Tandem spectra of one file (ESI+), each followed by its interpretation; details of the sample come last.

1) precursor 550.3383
over 50%: m/z 417.336 [C24H49O3S+], 399.326 [C24H47O2S+], 381.315
15 to 50%: m/z 418.339, 400.329, 382.319, 109.101 [C8H13+]
4 to 15%: m/z 363.305, 255.210 [C19H27+], 253.195 [C19H25+], 241.195 [C18H25+], 227.179 [C17H23+], 213.164 [C16H21+], 201.164 [C15H21+], 199.148 [C15H19+], 173.132 [C13H17+], 159.117 [C12H15+], 145.101 [C11H13+], 127.112 [C8H15O+], 107.086 [C8H11+], 95.086 [C7H11+], 81.070 [C6H9+]
Likely formula C27H48O8S ([M+NH4]+, ion C27H52NO8S+). Class: Steroids and steroid derivatives. It comes off at 229 s.
Ranked candidates for C27H48O8S [M+NH4]+: CC(CCCC(C)(O)COS(=O)(=O)O)C1CCC2C3C(O)CC4CC(O)CCC4(C)C3CC(O)C12C, p=0.14; 5b-Cyprinol sulfate, CC(CCCC(CO)COS(=O)(=O)O)C1CCC2C3C(O)CC4CC(O)CCC4(C)C3CC(O)C12C, p=0.06; CC(CO)C(CCC(C)C1CCC2C3C(O)CC4CC(O)CCC4(C)C3CC(O)C12C)OS(=O)(=O)O (in silico), p=0.03; none of these, p=0.77

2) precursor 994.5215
over 50%: m/z 373.274 [C24H37O3+], 355.263 [C24H35O2+]
15 to 50%: m/z 408.311, 374.277, 356.267
4 to 15%: m/z 391.284 [C24H39O4+], 337.252 [C24H33O+]
up to 4%: m/z 506.280, 426.322, 409.314, 392.290, 319.242, 313.215, 247.169, 245.153, 241.195, 227.179, 213.164, 201.163, 199.148, 159.117, 81.070
Composition C48H84NO16S2+; not identified further. Another ion of the same compound would help confirm this. It comes off at 223 s.

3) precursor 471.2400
over 50%: m/z 407.331, 407.225 [C23H35O4S+], 215.180 [C16H23+], 205.159 [C14H21O+], 201.164 [C15H21+], 119.086 [C9H11+], 95.086 [C7H11+]
15 to 50%: m/z 309.258 [C23H33+], 203.180 [C15H23+], 189.164 [C14H21+], 187.148 [C14H19+], 175.148 [C13H19+], 161.133 [C12H17+], 159.117 [C12H15+], 147.117 [C11H15+], 145.101 [C11H13+], 135.117 [C10H15+], 133.101 [C10H13+], 121.101 [C9H13+], 109.101 [C8H13+], 107.085 [C8H11+], 81.070 [C6H9+]
C24H39O7S+ fits the precursor and fragments; [M+H]+ of C24H38O7S. Structure not assigned. It comes off at 230 s.

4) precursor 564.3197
over 50%: m/z 431.316 [C24H47O4S+], 413.305 [C24H45O3S+]
15 to 50%: m/z 432.319, 414.308
4 to 15%: m/z 395.295 [C24H43O2S+], 255.210 [C19H27+], 241.195 [C18H25+], 227.180 [C17H23+], 213.164 [C16H21+], 201.164 [C15H21+], 199.148 [C15H19+], 173.133 [C13H17+], 159.117 [C12H15+], 145.101 [C11H13+], 95.086 [C7H11+]
up to 4%: m/z 215.180, 187.148, 161.132, 147.117, 121.101, 119.086, 107.085
Likely formula C27H46O9S ([M+NH4]+, ion C27H50NO9S+). It comes off at 229 s.

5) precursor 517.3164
over 50%: m/z 464.283, 187.148 [C14H19+], 173.133 [C13H17+], 161.133 [C12H17+], 95.086 [C7H11+]
15 to 50%: m/z 453.300 [C29H41O4+], 383.294 [C26H39O2+], 235.169 [C15H23O2+], 229.160 [C16H21O+], 219.138 [C14H19O2+], 185.133 [C14H17+], 175.148 [C13H19+], 159.117 [C12H15+], 147.117 [C11H15+], 145.101 [C11H13+], 135.117 [C10H15+], 133.101 [C10H13+], 121.101 [C9H13+], 119.086 [C9H11+], 109.101 [C8H13+], 107.086 [C8H11+], 81.070 [C6H9+]
Likely formula C30H44O7 ([M+H]+, ion C30H45O7+). It comes off at 245 s.

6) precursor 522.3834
over 50%: m/z 132.102 [C6H14NO2+], 86.097 [C5H12N+]
15 to 50%: m/z 468.347 [C30H46NO3+]
4 to 15%: m/z 504.312, 486.359 [C30H48NO4+], 338.255, 337.251, 335.190, 319.241, 213.164 [C16H21+], 175.148 [C13H19+], 173.132 [C13H17+], 161.133 [C12H17+], 159.118 [C12H15+], 147.117 [C11H15+], 126.022, 109.101 [C8H13+], 107.086 [C8H11+], 95.085 [C7H11+]
up to 4%: m/z 214.144, 121.101, 81.070
Likely formula C30H51NO6 ([M+H]+, ion C30H52NO6+). Class: Steroids and steroid derivatives. It comes off at 249 s.
Ranked candidates for C30H51NO6 [M+H]+: CC(C)CC(NC(=O)CCC(C)C1CCC2C3C(O)C(O)C4CC(O)CCC4(C)C3CCC12C)C(=O)O (in silico), p=0.20; Ile/Leu-gMCA, CCC(C)C(NC(=O)CCC(C)C1CCC2C3C(O)C(O)C4CC(O)CCC4(C)C3CCC12C)C(=O)O (in silico), p=0.03; none of these, p=0.77

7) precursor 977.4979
over 50%: m/z 373.274, 355.263 [C24H35O2+]
15 to 50%: m/z 374.277, 356.266
4 to 15%: m/z 373.228, 213.166
up to 4%: m/z 808.939, 544.253, 357.275, 337.250, 214.271, 158.928, 145.102, 136.876, 104.937, 68.897, 61.943
Composition C48H81O16S2+; not identified further. It comes off at 224 s.
Ranked candidates for C24H40O8S [2M+H]+: Cholic acid 3-sulfate, CC(CCC(=O)O)C1CCC2C3C(O)CC4CC(OS(=O)(=O)O)CCC4(C)C3CC(O)C12C, p=0.13; none of these, p=0.87

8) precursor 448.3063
over 50%: m/z 389.269 [C24H37O4+], 371.258 [C24H35O3+], 353.248 [C24H33O2+], 335.237 [C24H31O+]
15 to 50%: m/z 390.272, 372.262, 354.252, 336.240, 177.128 [C12H17O+], 175.112 [C12H15O+], 159.117 [C12H15+], 133.101 [C10H13+], 133.065 [C9H9O+], 97.065 [C6H9O+]
4 to 15%: m/z 163.112 [C11H15O+], 157.101 [C12H13+], 147.117 [C11H15+], 121.101 [C9H13+], 119.086 [C9H11+], 107.085 [C8H11+], 95.086 [C7H11+], 81.070 [C6H9+]
Likely formula C26H38O5 ([M+NH4]+, ion C26H42NO5+). It comes off at 251 s.

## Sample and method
Source: Mus musculus
Mass spectrometer: Q Exactive
Preparation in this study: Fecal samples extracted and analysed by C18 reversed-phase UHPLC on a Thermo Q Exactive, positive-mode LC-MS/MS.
Medium: high-fat diet
Treatment: control (no sleep disruption)
Time: day 4 of sleep disruption
Latitude and longitude as deposited: 42.06 N, 87.67 W
Strain: C57BL/6N
Material: feces
Method: C18 RP UHPLC, Q Exactive, positive mode
Title: ONR MouseStudy
Tags: Sleep Disruption
